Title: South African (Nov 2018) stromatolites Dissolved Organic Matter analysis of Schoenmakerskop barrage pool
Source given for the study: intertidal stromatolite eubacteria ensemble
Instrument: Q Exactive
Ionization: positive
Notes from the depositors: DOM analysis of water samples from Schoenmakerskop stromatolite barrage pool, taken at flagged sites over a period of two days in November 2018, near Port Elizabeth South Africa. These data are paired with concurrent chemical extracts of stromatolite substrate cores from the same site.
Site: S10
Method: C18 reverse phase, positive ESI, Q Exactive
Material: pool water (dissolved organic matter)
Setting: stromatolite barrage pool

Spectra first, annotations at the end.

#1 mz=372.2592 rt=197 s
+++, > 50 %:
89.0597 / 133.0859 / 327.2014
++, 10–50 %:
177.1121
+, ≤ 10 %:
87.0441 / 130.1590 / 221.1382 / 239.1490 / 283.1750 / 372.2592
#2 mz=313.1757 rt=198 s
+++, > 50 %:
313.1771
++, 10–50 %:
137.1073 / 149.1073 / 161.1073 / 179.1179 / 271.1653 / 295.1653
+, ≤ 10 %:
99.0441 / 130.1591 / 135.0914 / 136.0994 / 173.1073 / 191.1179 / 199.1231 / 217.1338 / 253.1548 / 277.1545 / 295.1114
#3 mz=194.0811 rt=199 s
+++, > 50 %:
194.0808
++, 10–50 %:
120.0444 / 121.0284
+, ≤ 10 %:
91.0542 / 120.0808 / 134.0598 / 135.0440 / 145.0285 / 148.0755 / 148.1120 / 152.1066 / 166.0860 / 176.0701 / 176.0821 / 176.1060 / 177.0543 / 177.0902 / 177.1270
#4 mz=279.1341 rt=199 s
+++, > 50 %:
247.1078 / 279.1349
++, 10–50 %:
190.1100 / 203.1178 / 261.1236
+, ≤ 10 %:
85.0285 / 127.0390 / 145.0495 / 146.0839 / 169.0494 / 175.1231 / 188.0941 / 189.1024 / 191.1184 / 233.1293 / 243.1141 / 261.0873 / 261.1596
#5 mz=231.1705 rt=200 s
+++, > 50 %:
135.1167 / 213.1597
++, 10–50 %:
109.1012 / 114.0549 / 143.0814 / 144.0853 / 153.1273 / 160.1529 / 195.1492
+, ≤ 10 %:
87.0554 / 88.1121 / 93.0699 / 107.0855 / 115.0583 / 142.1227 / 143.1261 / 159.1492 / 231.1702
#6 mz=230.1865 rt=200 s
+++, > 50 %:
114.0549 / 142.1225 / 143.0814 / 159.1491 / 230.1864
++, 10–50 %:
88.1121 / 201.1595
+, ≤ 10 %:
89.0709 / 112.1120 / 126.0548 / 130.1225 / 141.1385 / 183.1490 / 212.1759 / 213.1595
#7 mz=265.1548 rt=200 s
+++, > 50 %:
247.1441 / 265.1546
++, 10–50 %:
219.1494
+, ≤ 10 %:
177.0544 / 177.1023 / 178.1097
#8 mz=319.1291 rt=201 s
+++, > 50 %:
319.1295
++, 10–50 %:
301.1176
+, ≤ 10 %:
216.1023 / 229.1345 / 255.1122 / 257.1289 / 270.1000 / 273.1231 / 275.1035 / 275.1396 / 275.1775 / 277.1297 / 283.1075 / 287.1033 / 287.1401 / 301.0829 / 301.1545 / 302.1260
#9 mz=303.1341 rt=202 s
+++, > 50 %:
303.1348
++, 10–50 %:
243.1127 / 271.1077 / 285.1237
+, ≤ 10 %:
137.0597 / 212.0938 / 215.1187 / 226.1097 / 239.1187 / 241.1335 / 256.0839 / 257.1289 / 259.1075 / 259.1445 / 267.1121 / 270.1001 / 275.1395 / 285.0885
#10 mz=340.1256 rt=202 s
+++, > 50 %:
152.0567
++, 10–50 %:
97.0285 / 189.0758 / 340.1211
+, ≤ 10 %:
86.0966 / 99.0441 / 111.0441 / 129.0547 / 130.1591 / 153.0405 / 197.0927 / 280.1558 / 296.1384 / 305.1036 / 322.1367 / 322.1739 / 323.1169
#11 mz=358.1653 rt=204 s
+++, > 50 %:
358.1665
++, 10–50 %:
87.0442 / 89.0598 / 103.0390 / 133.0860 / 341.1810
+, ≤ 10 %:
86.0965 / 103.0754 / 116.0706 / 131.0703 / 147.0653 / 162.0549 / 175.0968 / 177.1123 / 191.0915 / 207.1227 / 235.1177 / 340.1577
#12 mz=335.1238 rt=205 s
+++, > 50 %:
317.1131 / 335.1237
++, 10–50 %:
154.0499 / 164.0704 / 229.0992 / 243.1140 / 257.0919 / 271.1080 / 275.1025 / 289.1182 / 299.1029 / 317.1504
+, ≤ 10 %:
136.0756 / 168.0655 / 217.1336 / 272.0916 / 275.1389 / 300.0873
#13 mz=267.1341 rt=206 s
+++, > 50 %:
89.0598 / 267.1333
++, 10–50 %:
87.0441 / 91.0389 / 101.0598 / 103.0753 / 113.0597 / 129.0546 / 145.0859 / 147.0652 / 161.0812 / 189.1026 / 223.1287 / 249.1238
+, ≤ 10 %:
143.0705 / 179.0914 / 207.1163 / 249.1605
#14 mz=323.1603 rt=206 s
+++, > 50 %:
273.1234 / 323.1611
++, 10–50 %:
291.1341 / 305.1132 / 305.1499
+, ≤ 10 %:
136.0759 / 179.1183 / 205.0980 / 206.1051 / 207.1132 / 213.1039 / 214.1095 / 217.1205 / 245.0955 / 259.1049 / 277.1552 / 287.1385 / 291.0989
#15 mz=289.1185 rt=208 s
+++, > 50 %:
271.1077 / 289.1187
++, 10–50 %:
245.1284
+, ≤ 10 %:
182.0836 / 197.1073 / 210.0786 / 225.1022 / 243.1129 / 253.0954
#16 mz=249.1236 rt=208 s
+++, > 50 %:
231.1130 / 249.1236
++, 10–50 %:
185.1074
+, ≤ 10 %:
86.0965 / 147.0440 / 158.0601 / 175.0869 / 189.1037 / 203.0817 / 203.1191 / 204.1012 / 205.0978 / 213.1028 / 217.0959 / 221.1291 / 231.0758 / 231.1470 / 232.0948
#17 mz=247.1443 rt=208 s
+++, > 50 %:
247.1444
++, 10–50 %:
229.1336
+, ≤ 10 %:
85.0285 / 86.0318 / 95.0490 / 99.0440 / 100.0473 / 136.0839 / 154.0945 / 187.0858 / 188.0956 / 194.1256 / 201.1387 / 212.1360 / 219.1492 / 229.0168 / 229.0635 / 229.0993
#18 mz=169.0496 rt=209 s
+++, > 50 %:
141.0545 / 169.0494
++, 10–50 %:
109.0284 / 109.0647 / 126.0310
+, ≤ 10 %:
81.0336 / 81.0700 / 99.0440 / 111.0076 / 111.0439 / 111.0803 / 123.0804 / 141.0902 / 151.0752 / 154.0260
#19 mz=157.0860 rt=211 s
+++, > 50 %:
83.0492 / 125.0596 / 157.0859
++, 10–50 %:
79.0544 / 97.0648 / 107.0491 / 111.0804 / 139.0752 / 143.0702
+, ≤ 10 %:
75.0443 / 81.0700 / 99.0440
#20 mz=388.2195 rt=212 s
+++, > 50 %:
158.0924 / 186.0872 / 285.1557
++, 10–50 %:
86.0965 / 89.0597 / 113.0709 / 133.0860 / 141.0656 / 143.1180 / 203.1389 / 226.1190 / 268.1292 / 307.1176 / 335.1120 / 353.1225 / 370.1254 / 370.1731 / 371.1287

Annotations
1 (372.2592): Ion C16H38NO8+, likely [M+NH4]+ of C16H34O8; structure open. Likely class: Organooxygen compounds.
Structure candidates for C16H34O8 [M+NH4]+, most likely first: CCOCCOCCOCCOCCOCCOCCOCCO 0.20; none of these 0.80
Annotated peaks: 89.0597 C4H9O2+; 133.0859 C6H13O3+; 177.1121 C8H17O4+; 239.1490 C10H23O6+; 283.1750 C12H27O7+ (C4H11NO lost); 327.2014 C14H31O8+ (C2H7N lost); 372.2592 precursor
2 (313.1757): Ion C15H25N2O5+, likely [M+H]+ of C15H24N2O5; structure open.
Structure candidates for C15H24N2O5 [M+H]+, most likely first: CC(=O)Nc1cc(C)c(C)cc1NCC(O)C(O)C(O)CO (in silico) 0.21; none of these 0.79
Annotated peaks: 99.0441 C5H7O2+; 130.1591 C8H20N+; 135.0914 C8H11N2+; 136.0994 C8H12N2+•; 137.1073 C8H13N2+; 149.1073 C9H13N2+; 161.1073 C10H13N2+; 179.1179 C10H15N2O+; 191.1179 C11H15N2O+; 199.1231 C13H15N2+; 217.1338 C13H17N2O+ (C2H8O4 lost); 253.1548 C13H21N2O3+ (C2H4O2 lost); 271.1653 C13H23N2O4+ (C2H2O lost); 277.1545 C15H21N2O3+ (2 H2O lost); 295.1653 C15H23N2O4+ (H2O lost); 313.1771 precursor
3 (194.0811): Composition C10H12NO3+; not identified further.
Annotated peaks: 91.0542 C7H7+; 120.0444 C7H6NO+ (C3H6O2 lost); 120.0808 C8H10N+ (C2H2O3 lost); 121.0284 C7H5O2+ (C3H7NO lost); 134.0598 C8H8NO+ (C2H4O2 lost); 135.0440 C8H7O2+ (C2H5NO lost); 145.0285 C9H5O2+ (CH7NO lost); 148.0755 C9H10NO+ (CH2O2 lost); 166.0860 C9H12NO2+ (CO lost); 176.0701 C10H10NO2+ (H2O lost); 177.0543 C10H9O3+ (NH3 lost); 194.0808 precursor
4 (279.1341): Ion C14H19N2O4+, likely [M+H]+ of C14H18N2O4; structure open.
Structure candidates for C14H18N2O4 [M+H]+, most likely first: COCC(=O)N(c1c(C)cccc1C)N1CCOC1=O 0.18; none of these 0.82
Annotated peaks: 85.0285 C4H5O2+; 127.0390 C6H7O3+; 175.1231 C11H15N2+; 189.1024 C11H13N2O+ (C3H6O3 lost); 190.1100 C11H14N2O+•; 203.1178 C12H15N2O+ (C2H4O3 lost); 233.1293 C13H17N2O2+ (CH2O2 lost); 247.1078 C13H15N2O3+ (CH4O lost); 261.1236 C14H17N2O3+ (H2O lost); 279.1349 precursor
5 (231.1705): Ion C11H23N2O3+, likely [M+H]+ of C11H22N2O3; structure open.
Annotated peaks: 87.0554 C3H7N2O+; 88.1121 C5H14N+; 93.0699 C7H9+; 107.0855 C8H11+; 109.1012 C8H13+; 114.0549 C5H8NO2+; 135.1167 C10H15+ (CH8N2O3 lost); 142.1227 C8H16NO+ (C3H7NO2 lost); 143.0814 C6H11N2O2+ (C5H12O lost); 153.1273 C10H17O+ (CH6N2O2 lost); 159.1492 C8H19N2O+ (C3H4O2 lost); 195.1492 C11H19N2O+ (2 H2O lost); 213.1597 C11H21N2O2+ (H2O lost); 231.1702 precursor
6 (230.1865): Ion C11H24N3O2+, likely [M+H]+ of C11H23N3O2; structure open. Likely class: Carboxylic acids and derivatives.
Annotated peaks: 88.1121 C5H14N+; 89.0709 C3H9N2O+; 114.0549 C5H8NO2+; 126.0548 C6H8NO2+; 141.1385 C8H17N2+ (C3H7NO2 lost); 142.1225 C8H16NO+ (C3H8N2O lost); 143.0814 C6H11N2O2+ (C5H13N lost); 159.1491 C8H19N2O+ (C3H5NO lost); 183.1490 C10H19N2O+ (CH5NO lost); 201.1595 C10H21N2O2+ (CH3N lost); 212.1759 C11H22N3O+ (H2O lost); 213.1595 C11H21N2O2+ (NH3 lost); 230.1864 precursor
7 (265.1548): Ion C14H21N2O3+, likely [M+H]+ of C14H20N2O3; structure open.
Annotated peaks: 219.1494 C13H19N2O+ (CH2O2 lost); 247.1441 C14H19N2O2+ (H2O lost); 265.1546 precursor
8 (319.1291): Tentative composition C16H19N2O5+.
Annotated peaks: 216.1023 C13H14NO2+; 255.1122 C15H15N2O2+ (CH2O2 + H2O lost); 257.1289 C15H17N2O2+ (CH2O3 lost); 273.1231 C15H17N2O3+ (CH2O2 lost); 275.1035 C14H15N2O4+ (C2H4O lost); 275.1396 C15H19N2O3+ (CO2 lost); 283.1075 C16H15N2O3+ (2 H2O lost); 287.1033 C15H15N2O4+ (CH4O lost); 301.1176 C16H17N2O4+ (H2O lost); 319.1295 precursor
9 (303.1341): Composition C16H19N2O4+; not identified further.
Annotated peaks: 137.0597 C8H9O2+; 212.0938 C13H12N2O+•; 215.1187 C13H15N2O+ (C3H4O3 lost); 239.1187 C15H15N2O+ (CH2O2 + H2O lost); 241.1335 C15H17N2O+ (CH2O3 lost); 243.1127 C14H15N2O2+ (C2H4O2 lost); 257.1289 C15H17N2O2+ (CH2O2 lost); 259.1445 C15H19N2O2+ (CO2 lost); 267.1121 C16H15N2O2+ (2 H2O lost); 271.1077 C15H15N2O3+ (CH4O lost); 275.1395 C15H19N2O3+ (CO lost); 285.1237 C16H17N2O3+ (H2O lost); 303.1348 precursor
10 (340.1256): Ion C13H18N5O6+, likely [M+H]+ of C13H17N5O6; structure open. Likely class: Purine nucleosides.
Annotated peaks: 97.0285 C5H5O2+; 111.0441 C6H7O2+; 129.0547 C6H9O3+; 152.0567 C5H6N5O+; 189.0758 C8H13O5+; 340.1211 precursor
11 (358.1653): Precursor ion composition C20H24NO5+; no structure assigned.
Annotated peaks: 86.0965 C5H12N+; 87.0442 C4H7O2+; 103.0390 C4H7O3+; 103.0754 C5H11O2+; 116.0706 C5H10NO2+; 131.0703 C6H11O3+; 147.0653 C6H11O4+; 162.0549 C9H8NO2+; 175.0968 C8H15O4+; 191.0915 C8H15O5+; 358.1665 precursor
12 (335.1238): Composition C16H19N2O6+; not identified further.
Annotated peaks: 136.0756 C8H10NO+; 154.0499 C7H8NO3+; 164.0704 C9H10NO2+; 168.0655 C8H10NO3+; 217.1336 C13H17N2O+; 257.0919 C14H13N2O3+ (C2H6O3 lost); 271.1080 C15H15N2O3+ (CH2O2 + H2O lost); 272.0916 C15H14NO4+ (CH5NO2 lost); 275.1025 C14H15N2O4+ (C2H4O2 lost); 289.1182 C15H17N2O4+ (CH2O2 lost); 299.1029 C16H15N2O4+ (2 H2O lost); 300.0873 C16H14NO5+ (H2O + NH3 lost); 317.1131 C16H17N2O5+ (H2O lost); 335.1237 precursor
13 (267.1341): Tentative composition C13H19N2O4+.
Annotated peaks: 87.0441 C4H7O2+; 89.0598 C4H9O2+; 91.0389 C3H7O3+; 101.0598 C5H9O2+; 103.0753 C5H11O2+; 113.0597 C6H9O2+; 129.0546 C6H9O3+; 143.0705 C7H11O3+; 145.0859 C7H13O3+; 147.0652 C6H11O4+; 161.0812 C7H13O4+; 189.1026 C11H13N2O+ (C2H6O3 lost); 249.1238 C13H17N2O3+ (H2O lost); 267.1333 precursor
14 (323.1603): Ion C16H23N2O5+, likely [M+H]+ of C16H22N2O5; structure open.
Structure candidates for C16H22N2O5 [M+H]+, most likely first: Terezine C, COC1=NC(OC)(C(C)C)C(=O)NC1(O)C(O)c1ccccc1 0.18; none of these 0.82
Annotated peaks: 179.1183 C10H15N2O+; 205.0980 C11H13N2O2+; 206.1051 C11H14N2O2+•; 207.1132 C11H15N2O2+; 273.1234 C15H17N2O3+ (CH6O2 lost); 277.1552 C15H21N2O3+ (CH2O2 lost); 287.1385 C16H19N2O3+ (2 H2O lost); 291.1341 C15H19N2O4+ (CH4O lost); 305.1499 C16H21N2O4+ (H2O lost); 323.1611 precursor
15 (289.1185): Composition C15H17N2O4+; not identified further.
Annotated peaks: 197.1073 C13H13N2+ (C2H4O4 lost); 243.1129 C14H15N2O2+ (CH2O2 lost); 245.1284 C14H17N2O2+ (CO2 lost); 271.1077 C15H15N2O3+ (H2O lost); 289.1187 precursor
16 (249.1236): Composition C13H17N2O3+; not identified further.
Annotated peaks: 147.0440 C9H7O2+; 158.0601 C10H8NO+ (C3H9NO2 lost); 175.0869 C10H11N2O+ (C3H6O2 lost); 185.1074 C12H13N2+ (CH2O2 + H2O lost); 213.1028 C13H13N2O+ (2 H2O lost); 231.1130 C13H15N2O2+ (H2O lost); 249.1236 precursor
17 (247.1443): Composition C14H19N2O2+; not identified further.
Annotated peaks: 85.0285 C4H5O2+; 95.0490 C6H7O+; 99.0440 C5H7O2+; 187.0858 C11H11N2O+ (C3H8O lost); 201.1387 C13H17N2+ (CH2O2 lost); 219.1492 C13H19N2O+ (CO lost); 229.1336 C14H17N2O+ (H2O lost); 247.1444 precursor
18 (169.0496): Ion C8H9O4+, likely [M+H]+ of C8H8O4; structure open.
Structure candidates for C8H8O4 [M+H]+, most likely first: 2,6-Dimethoxyquinone, COC1=CC(=O)C=C(OC)C1=O 0.30; 2,5-Dimethoxy-1,4-benzoquinone, COC1=CC(=O)C(OC)=CC1=O 0.17; 4,5-dimethoxycyclohexa-3,5-diene-1,2-dione, COC1=CC(=O)C(=O)C=C1OC 0.09; 3,5-dimethoxycyclohexa-3,5-diene-1,2-dione, COC1=CC(=O)C(=O)C(OC)=C1 0.05; none of these 0.39
Annotated peaks: 81.0336 C5H5O+ (C3H4O3 lost); 81.0700 C6H9+ (C2O4 lost); 109.0284 C6H5O2+ (C2H4O2 lost); 111.0076 C5H3O3+ (C3H6O lost); 111.0439 C6H7O2+ (C2H2O2 lost); 126.0310 C6H6O3+•; 141.0545 C7H9O3+ (CO lost); 169.0494 precursor
19 (157.0860): Composition C8H13O3+; not identified further.
Annotated peaks: 79.0544 C6H7+ (C2H6O3 lost); 81.0700 C6H9+ (C2H4O3 lost); 83.0492 C5H7O+ (C3H6O2 lost); 97.0648 C6H9O+ (C2H4O2 lost); 99.0440 C5H7O2+ (C3H6O lost); 107.0491 C7H7O+ (CH6O2 lost); 111.0804 C7H11O+ (CH2O2 lost); 125.0596 C7H9O2+ (CH4O lost); 139.0752 C8H11O2+ (H2O lost); 143.0702 C7H11O3+ (CH2 lost); 157.0859 precursor
20 (388.2195): Ion C16H30N5O6+, likely [M+H]+ of C16H29N5O6; structure open. Likely class: Polypeptides.
Annotated peaks: 86.0965 C5H12N+; 89.0597 C4H9O2+; 113.0709 C5H9N2O+; 133.0860 C6H13O3+; 141.0656 C6H9N2O2+; 143.1180 C7H15N2O+; 158.0924 C6H12N3O2+; 186.0872 C7H12N3O3+; 203.1389 C9H19N2O3+; 226.1190 C10H16N3O3+; 268.1292 C12H18N3O4+; 285.1557 C12H21N4O4+
